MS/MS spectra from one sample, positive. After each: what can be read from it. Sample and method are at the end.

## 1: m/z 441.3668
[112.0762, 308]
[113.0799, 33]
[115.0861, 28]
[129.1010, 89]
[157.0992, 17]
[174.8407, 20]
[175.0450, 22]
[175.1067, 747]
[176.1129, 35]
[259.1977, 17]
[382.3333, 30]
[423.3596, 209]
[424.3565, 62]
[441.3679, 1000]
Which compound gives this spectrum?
Ion C25H49N2O4+, likely [M+H]+ of C25H48N2O4; structure open. Class: Carboxylic acids and derivatives. Confidence 0.97. Retention 7.0 min.
Peak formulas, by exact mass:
112.0762 = C6H10NO+
129.1010 = C6H13N2O+
175.1067 = C7H15N2O3+
423.3596 = C25H47N2O3+ loss of H2O
441.3679 = C25H49N2O4+ precursor
Structure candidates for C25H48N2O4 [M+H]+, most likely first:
CCCCCCCCCCCCCCCCCC(=O)NC(CCCNC(C)=O)C(=O)O (in silico) (0.12)
CCCCCCCCCCCCCCCCCC(=O)NCCCC(NC(C)=O)C(=O)O (in silico) (0.11)
other (0.77)

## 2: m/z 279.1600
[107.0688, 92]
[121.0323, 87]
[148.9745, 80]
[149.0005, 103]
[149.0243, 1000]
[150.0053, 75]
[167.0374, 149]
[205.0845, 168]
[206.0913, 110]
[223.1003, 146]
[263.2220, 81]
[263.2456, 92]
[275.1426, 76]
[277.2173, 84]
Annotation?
Ion C16H23O4+, likely [M+H]+ of C16H22O4; structure open. Class: Benzene and substituted derivatives. Confidence 0.96. Retention 6.3 min.
Peak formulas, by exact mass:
107.0688 = C4H11O3+
149.0243 = C8H5O3+
205.0845 = C12H13O3+ loss of C4H10O
Structure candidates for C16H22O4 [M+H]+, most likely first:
Diisobutyl phthalate, CC(C)COC(=O)c1ccccc1C(=O)OCC(C)C (0.07)
Octyl hydrogen phthalate, CCCCCCCCOC(=O)c1ccccc1C(=O)O (0.05)
di-sec-butyl phthalate, CCC(C)OC(=O)c1ccccc1C(=O)OC(C)CC (0.04)
Dibutyl terephthalate, CCCCOC(=O)c1ccc(C(=O)OCCCC)cc1 (0.04)
CCC(C)OC(=O)c1ccccc1C(=O)OCC(C)C (0.04)
other (0.76)

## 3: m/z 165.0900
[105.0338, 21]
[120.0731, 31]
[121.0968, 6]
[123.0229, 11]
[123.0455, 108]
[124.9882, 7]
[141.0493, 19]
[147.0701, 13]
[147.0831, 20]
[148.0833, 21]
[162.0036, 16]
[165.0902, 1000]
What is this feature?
Ion C10H13O2+, likely [M+H]+ of C10H12O2; structure open. Confidence 0.98. Retention 4.5 min.
Peak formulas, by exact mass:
105.0338 = C7H5O+ loss of C3H8O
123.0455 = C7H7O2+ loss of C3H6
165.0902 = C10H13O2+ precursor
Structure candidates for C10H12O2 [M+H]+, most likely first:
Isopropyl benzoate, CC(C)OC(=O)c1ccccc1 (0.10)
other (0.90)

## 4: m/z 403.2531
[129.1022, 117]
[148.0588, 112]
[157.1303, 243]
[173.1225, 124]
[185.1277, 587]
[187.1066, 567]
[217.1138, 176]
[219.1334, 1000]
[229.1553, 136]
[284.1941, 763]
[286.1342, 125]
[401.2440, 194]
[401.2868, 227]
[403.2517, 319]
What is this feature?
Ion C18H35N4O6+, likely [M+H]+ of C18H34N4O6; structure open. Class: Polypeptides. Confidence 0.94. Retention 1.9 min.
Peak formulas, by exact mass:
129.1022 = C6H13N2O+
185.1277 = C9H17N2O2+
187.1066 = C8H15N2O3+
219.1334 = C9H19N2O4+
229.1553 = C11H21N2O3+
284.1941 = C14H26N3O3+
403.2517 = C18H35N4O6+ precursor

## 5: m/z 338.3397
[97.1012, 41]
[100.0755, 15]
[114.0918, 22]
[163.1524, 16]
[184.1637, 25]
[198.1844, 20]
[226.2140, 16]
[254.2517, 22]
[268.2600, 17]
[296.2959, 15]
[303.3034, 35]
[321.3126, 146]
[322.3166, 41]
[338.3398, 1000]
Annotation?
Ion C22H44NO+, likely [M+H]+ of C22H43NO; structure open. Class: Fatty Acyls. Confidence 0.95. Retention 8.4 min.
Peak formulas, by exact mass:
97.1012 = C7H13+
100.0755 = C5H10NO+
114.0918 = C6H12NO+
198.1844 = C12H24NO+
226.2140 = C14H28NO+
268.2600 = C17H34NO+ loss of C5H10
296.2959 = C19H38NO+ loss of C3H6
303.3034 = C22H39+ loss of H2O + NH3
321.3126 = C22H41O+ loss of NH3
338.3398 = C22H44NO+ precursor

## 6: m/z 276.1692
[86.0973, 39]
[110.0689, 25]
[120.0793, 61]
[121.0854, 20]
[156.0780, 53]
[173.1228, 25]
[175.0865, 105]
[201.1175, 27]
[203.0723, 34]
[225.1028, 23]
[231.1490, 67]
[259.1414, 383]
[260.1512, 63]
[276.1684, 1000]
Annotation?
The ion is C15H22N3O2+. Class: Carboxylic acids and derivatives. Confidence 1.00. Retention 0.9 min.
Peak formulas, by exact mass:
86.0973 = C5H12N+
120.0793 = C8H10N+
156.0780 = C6H10N3O2+
175.0865 = C10H11N2O+
231.1490 = C14H19N2O+ loss of CH3NO
259.1414 = C15H19N2O2+ loss of NH3
276.1684 = C15H22N3O2+ precursor
Structure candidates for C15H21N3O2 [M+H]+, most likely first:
3-(4-aminobutyl)-6-benzylpiperazine-2,5-dione, NCCCCC1NC(=O)C(Cc2ccccc2)NC1=O (0.41)
other (0.59)

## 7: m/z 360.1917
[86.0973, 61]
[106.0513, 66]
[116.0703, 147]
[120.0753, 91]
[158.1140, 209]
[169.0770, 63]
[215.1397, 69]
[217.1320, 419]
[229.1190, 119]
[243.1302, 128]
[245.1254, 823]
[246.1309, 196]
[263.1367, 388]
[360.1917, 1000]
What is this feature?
Ion C19H26N3O4+, likely [M+H]+ of C19H25N3O4; structure open. Confidence 0.93. Retention 2.3 min.
Peak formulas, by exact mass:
86.0973 = C5H12N+
106.0513 = C3H8NO3+
116.0703 = C5H10NO2+
120.0753 = C3H10N3O2+
169.0770 = C11H9N2+
215.1397 = C10H19N2O3+
217.1320 = C13H17N2O+
229.1190 = C10H17N2O4+
245.1254 = C14H17N2O2+
263.1367 = C14H19N2O3+ loss of C5H7NO
360.1917 = C19H26N3O4+ precursor
Structure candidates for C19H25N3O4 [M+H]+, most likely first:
Pro-Phe-Pro, O=C(NC(Cc1ccccc1)C(=O)N1CCCC1C(=O)O)C1CCCN1 (0.53)
Phe-Pro-Pro, NC(Cc1ccccc1)C(=O)N1CCCC1C(=O)N1CCCC1C(=O)O (0.10)
other (0.37)

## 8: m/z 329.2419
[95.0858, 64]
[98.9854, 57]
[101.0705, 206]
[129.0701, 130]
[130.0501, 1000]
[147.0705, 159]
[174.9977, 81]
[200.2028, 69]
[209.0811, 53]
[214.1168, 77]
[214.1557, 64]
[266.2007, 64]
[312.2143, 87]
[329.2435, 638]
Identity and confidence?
Ion C17H33N2O4+, likely [M+H]+ of C17H32N2O4; structure open. Class: Carboxylic acids and derivatives. Confidence 0.92. Retention 5.0 min.
Peak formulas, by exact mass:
95.0858 = C7H11+
101.0705 = C4H9N2O+
129.0701 = C10H9+
130.0501 = C5H8NO3+
200.2028 = C12H26NO+
312.2143 = C17H30NO4+ loss of NH3
329.2435 = C17H33N2O4+ precursor
Structure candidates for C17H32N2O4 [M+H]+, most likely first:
5-amino-2-(dodecanoylamino)-5-oxopentanoic acid, CCCCCCCCCCCC(=O)NC(CCC(N)=O)C(=O)O (0.30)
other (0.70)

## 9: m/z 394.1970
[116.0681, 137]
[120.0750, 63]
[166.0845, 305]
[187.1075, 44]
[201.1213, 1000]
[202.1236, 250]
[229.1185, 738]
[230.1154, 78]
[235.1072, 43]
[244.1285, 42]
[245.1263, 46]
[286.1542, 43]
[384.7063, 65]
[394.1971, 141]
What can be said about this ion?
Ion C19H28N3O6+, likely [M+H]+ of C19H27N3O6; structure open. Confidence 0.96. Retention 2.8 min.
Peak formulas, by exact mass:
120.0750 = C3H10N3O2+
166.0845 = C9H12NO2+
187.1075 = C8H15N2O3+
201.1213 = C9H17N2O3+
229.1185 = C10H17N2O4+
235.1072 = C12H15N2O3+
244.1285 = C10H18N3O4+
245.1263 = C14H17N2O2+
286.1542 = C16H20N3O2+
394.1971 = C19H28N3O6+ precursor
Structure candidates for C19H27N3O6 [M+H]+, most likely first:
Asp-Ile-Phe, CCC(C)C(NC(=O)C(N)CC(=O)O)C(=O)NC(Cc1ccccc1)C(=O)O (0.06)
Asp-Leu-Phe, CC(C)CC(NC(=O)C(N)CC(=O)O)C(=O)NC(Cc1ccccc1)C(=O)O (0.04)
other (0.90)

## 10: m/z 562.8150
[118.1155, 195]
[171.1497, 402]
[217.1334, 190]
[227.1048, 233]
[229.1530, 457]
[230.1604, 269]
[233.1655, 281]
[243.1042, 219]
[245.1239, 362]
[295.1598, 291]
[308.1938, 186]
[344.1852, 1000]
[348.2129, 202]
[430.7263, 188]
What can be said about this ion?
No confident match or formula. Retention 4.2 min.

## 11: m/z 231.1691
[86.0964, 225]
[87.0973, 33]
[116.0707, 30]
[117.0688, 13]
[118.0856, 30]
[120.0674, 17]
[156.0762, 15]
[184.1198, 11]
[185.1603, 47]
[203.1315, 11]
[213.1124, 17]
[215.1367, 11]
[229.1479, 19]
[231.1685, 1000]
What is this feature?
Ion C11H23N2O3+, likely [M+H]+ of C11H22N2O3; structure open. Class: Carboxylic acids and derivatives. Confidence 0.93. Retention 0.9 min.
Peak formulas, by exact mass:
86.0964 = C5H12N+
116.0707 = C5H10NO2+
117.0688 = C9H9+
118.0856 = C5H12NO2+
215.1367 = C10H19N2O3+ loss of CH4
231.1685 = C11H23N2O3+ precursor
Structure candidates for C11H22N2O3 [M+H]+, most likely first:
CCCCNCC(=O)NC(C(=O)O)C(C)C (0.30)
Leucylvaline, CC(C)CC(N)C(=O)NC(C(=O)O)C(C)C (0.12)
H-Ile-Val-OH, CCC(C)C(N)C(=O)NC(C(=O)O)C(C)C (0.07)
Valylleucine, CC(C)CC(NC(=O)C(N)C(C)C)C(=O)O (0.04)
other (0.47)

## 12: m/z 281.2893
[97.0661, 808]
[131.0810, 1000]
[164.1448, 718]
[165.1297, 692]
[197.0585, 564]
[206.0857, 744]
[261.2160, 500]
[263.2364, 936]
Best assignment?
Unknown. Retention 6.1 min.

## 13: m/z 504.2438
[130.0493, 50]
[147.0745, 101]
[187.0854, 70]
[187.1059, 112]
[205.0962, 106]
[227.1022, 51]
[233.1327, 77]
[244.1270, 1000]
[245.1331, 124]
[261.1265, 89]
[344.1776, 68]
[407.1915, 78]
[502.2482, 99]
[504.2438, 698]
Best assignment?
Ion C24H34N5O7+, likely [M+H]+ of C24H33N5O7; structure open. Confidence 0.91. Retention 1.3 min.
Peak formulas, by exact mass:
130.0493 = C5H8NO3+
187.0854 = C11H11N2O+
205.0962 = C11H13N2O2+
227.1022 = C10H15N2O4+
233.1327 = C18H17+
261.1265 = C19H17O+
407.1915 = C19H27N4O6+ loss of C5H7NO
504.2438 = C24H34N5O7+ precursor
Structure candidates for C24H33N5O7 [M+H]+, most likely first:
NC(=O)CCC(NC(=O)C1CCCN1C(=O)C(Cc1ccc(O)cc1)NC(=O)C1CCCN1)C(=O)O (in silico) (0.16)
NC(=O)CCC(NC(=O)C1CCCN1C(=O)C1CCCN1C(=O)C(N)Cc1ccc(O)cc1)C(=O)O (in silico) (0.03)
other (0.81)

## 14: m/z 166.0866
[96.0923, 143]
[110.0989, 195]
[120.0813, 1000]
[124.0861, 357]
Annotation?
Ion C9H12NO2+, likely [M+H]+ of C9H11NO2; structure open. Confidence 0.95. Retention 4.3 min.
Peak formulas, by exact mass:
120.0813 = C8H10N+ loss of CH2O2
Structure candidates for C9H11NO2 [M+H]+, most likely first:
Phenylalanine, NC(Cc1ccccc1)C(=O)O (0.36)
other (0.64)

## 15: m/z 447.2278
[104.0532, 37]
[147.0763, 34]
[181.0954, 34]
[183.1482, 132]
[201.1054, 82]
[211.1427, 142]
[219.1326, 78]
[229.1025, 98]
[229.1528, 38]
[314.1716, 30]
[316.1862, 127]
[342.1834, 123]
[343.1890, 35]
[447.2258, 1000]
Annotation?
Ion C19H35N4O6S+, likely [M+H]+ of C19H34N4O6S; structure open. Confidence 0.96. Retention 2.1 min.
Peak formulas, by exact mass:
104.0532 = C4H10NS+
147.0763 = C5H11N2O3+
181.0954 = C9H13N2O2+
183.1482 = C10H19N2O+
201.1054 = C9H17N2OS+
211.1427 = C11H19N2O2+
219.1326 = C9H19N2O4+
229.1528 = C11H21N2O3+
447.2258 = C19H35N4O6S+ precursor
Structure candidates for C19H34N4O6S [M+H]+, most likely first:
CSCCC(N)C(=O)N1CCCC1C(=O)NC(CC(C)C)C(=O)NC(CO)C(=O)O (in silico) (0.06)
CCC(C)C(NC(=O)C1CCCN1C(=O)C(N)CCSC)C(=O)NC(CO)C(=O)O (in silico) (0.05)
other (0.89)

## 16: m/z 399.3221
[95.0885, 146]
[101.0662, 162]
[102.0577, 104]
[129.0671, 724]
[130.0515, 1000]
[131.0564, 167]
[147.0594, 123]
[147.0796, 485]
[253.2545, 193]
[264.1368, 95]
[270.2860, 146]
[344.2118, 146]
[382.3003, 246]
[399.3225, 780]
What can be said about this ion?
Ion C22H43N2O4+, likely [M+H]+ of C22H42N2O4; structure open. Class: Carboxylic acids and derivatives. Confidence 0.94. Retention 6.5 min.
Peak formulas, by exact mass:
129.0671 = C5H9N2O2+
147.0796 = C10H11O+
253.2545 = C17H33O+
399.3225 = C22H43N2O4+ precursor
Structure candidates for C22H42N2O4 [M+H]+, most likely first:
5-amino-2-(heptadecanoylamino)-5-oxopentanoic acid, CCCCCCCCCCCCCCCCC(=O)NC(CCC(N)=O)C(=O)O (in silico) (0.12)
other (0.88)

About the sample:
Source: Staphylococcus epidermidis
Acquired on: maXis
Medium: Tryptic Soy Broth
Setting: healthy human skin isolate
Material: bacterial culture supernatant extract
Extract: methanol
Study: Staphylococcus healthy skin isolates
